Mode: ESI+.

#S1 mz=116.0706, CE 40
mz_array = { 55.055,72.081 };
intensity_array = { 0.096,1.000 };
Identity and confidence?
Ion formula C5H10NO2+; adduct and structure open. May be an in-source fragment. Confidence 1.00. Eluted at 14.8 min.
Annotated peaks: 72.081 C4H10N+ (CO2 lost); 55.055 C4H7+ (CH3NO2 lost)

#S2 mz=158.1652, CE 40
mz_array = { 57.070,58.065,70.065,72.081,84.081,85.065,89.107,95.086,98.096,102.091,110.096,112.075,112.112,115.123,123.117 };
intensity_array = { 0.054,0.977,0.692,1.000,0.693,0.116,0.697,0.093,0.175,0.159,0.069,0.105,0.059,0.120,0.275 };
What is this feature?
Ion C8H20N3+, likely [M+H]+ of C8H19N3; structure open. Confidence 0.93. Eluted at 14.7 min.
Annotated peaks: 115.123 C6H15N2+ (C2H5N lost); 112.112 C7H14N+ (CH6N2 lost); 98.096 C6H12N+ (C2H8N2 lost); 89.107 C4H13N2+ (C4H7N lost); 84.081 C5H10N+ (C3H10N2 lost); 72.081 C4H10N+ (C4H10N2 lost); 70.065 C4H8N+ (C4H12N2 lost); 58.065 C3H8N+; 57.070 C4H9+
Structure candidates for C8H19N3 [M+H]+, most likely first: NCC=CCNCCCCN (in silico) (0.15); CNCCCNCC=CCN (in silico) (0.03); something else (0.82)

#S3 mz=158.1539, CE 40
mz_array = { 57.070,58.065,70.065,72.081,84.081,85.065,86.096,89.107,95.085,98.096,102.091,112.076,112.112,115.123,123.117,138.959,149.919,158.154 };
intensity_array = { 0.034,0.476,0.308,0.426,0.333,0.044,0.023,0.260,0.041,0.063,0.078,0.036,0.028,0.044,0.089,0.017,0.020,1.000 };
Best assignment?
Ion C9H20NO+, likely [M+H]+ of C9H19NO; structure open. Confidence 0.74. Eluted at 14.8 min.
Annotated peaks: 158.154 C9H20NO+ (precursor); 123.117 C9H15+ (H2O + NH3 lost); 112.112 C7H14N+ (C2H6O lost); 102.091 C5H12NO+ (C4H8 lost); 98.096 C6H12N+ (C3H8O lost); 95.085 C7H11+ (C2H9NO lost); 86.096 C5H12N+ (C4H8O lost); 85.065 C5H9O+ (C4H11N lost); 84.081 C5H10N+ (C4H10O lost); 72.081 C4H10N+ (C5H10O lost); 70.065 C4H8N+ (C5H12O lost); 58.065 C3H8N+; 57.070 C4H9+
Structure candidates for C9H19NO [M+H]+, most likely first: 2,2,6,6-Tetramethyl-4-piperidinol, CC1(C)CC(O)CC(C)(C)N1 (0.44); something else (0.56)

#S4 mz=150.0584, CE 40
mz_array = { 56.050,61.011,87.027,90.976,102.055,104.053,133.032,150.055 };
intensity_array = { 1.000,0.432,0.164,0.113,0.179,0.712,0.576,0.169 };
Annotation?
C5H11NO2S, seen as [M+H]+. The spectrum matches Methionine, CSCCC(N)C(=O)O (MSI level 2). Eluted at 14.9 min.
Annotated peaks: 133.032 C5H9O2S+ (NH3 lost); 104.053 C4H10NS+ (CH2O2 lost); 102.055 C4H8NO2+ (CH4S lost); 87.027 C4H7S+ (CH5NO2 lost); 61.011 C2H5S+ (C3H7NO2 lost); 56.050 C3H6N+ (C2H6O2S lost)

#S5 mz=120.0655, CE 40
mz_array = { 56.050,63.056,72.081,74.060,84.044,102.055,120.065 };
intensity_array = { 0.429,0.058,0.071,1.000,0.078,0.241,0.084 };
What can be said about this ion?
Ion C4H10NO3+, likely [M+H]+ of C4H9NO3; structure open. Confidence 1.00. Eluted at 14.7 min.
Annotated peaks: 120.065 C4H10NO3+ (precursor); 102.055 C4H8NO2+ (H2O lost); 84.044 C4H6NO+ (2 H2O lost); 74.060 C3H8NO+ (CH2O2 lost); 56.050 C3H6N+ (CH2O2 + H2O lost)
Structure candidates for C4H9NO3 [M+H]+, most likely first: threonine, CC(O)C(N)C(=O)O (0.16); something else (0.84)

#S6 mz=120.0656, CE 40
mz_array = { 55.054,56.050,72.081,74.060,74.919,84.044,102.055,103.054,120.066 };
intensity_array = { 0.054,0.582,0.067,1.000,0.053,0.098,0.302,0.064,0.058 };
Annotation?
Ion C4H10NO3+, likely [M+H]+ of C4H9NO3; structure open. Confidence 1.00. Eluted at 14.9 min.
Annotated peaks: 120.066 C4H10NO3+ (precursor); 102.055 C4H8NO2+ (H2O lost); 84.044 C4H6NO+ (2 H2O lost); 74.060 C3H8NO+ (CH2O2 lost); 56.050 C3H6N+ (CH2O2 + H2O lost)
Structure candidates for C4H9NO3 [M+H]+, most likely first: threonine, CC(O)C(N)C(=O)O (0.16); something else (0.84)

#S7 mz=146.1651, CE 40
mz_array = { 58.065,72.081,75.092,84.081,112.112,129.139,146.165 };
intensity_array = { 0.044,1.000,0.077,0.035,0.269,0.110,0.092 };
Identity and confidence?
spermidine, C7H19N3, [M+H]+, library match (level 2). SMILES NCCCCNCCCN. Eluted at 14.8 min.
Annotated peaks: 146.165 C7H20N3+ (precursor); 129.139 C7H17N2+ (NH3 lost); 75.092 C3H11N2+ (C4H9N lost); 72.081 C4H10N+ (*CCCCN); 58.065 C3H8N+ (C4H12N2 lost)

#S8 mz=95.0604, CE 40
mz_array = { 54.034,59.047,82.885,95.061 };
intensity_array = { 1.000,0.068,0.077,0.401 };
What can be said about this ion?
Ion formula C5H7N2+; adduct and structure open. Confidence 0.99. Eluted at 14.8 min.
Annotated peaks: 95.061 C5H7N2+ (precursor); 54.034 C3H4N+ (C2H3N lost)

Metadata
Organism: Homo sapiens
Instrument: Thermo Q Exactive Plus Orbitrap
Preparation in this study: CD163 magnetic bead isolation of myeloid cells, dried, reconstituted in 50% acetonitrile; HILIC XBridge Amide column, Q Exactive Plus, positive/negative polarity switching, m/z 70-850.
Clinical group: glioblastoma
Material: tumor-infiltrating myeloid cells
Run details: treatment: Tumor; chromatography: HILIC; Water''s Xbridge amide (100 x 3mm, 3.5 um)
Project: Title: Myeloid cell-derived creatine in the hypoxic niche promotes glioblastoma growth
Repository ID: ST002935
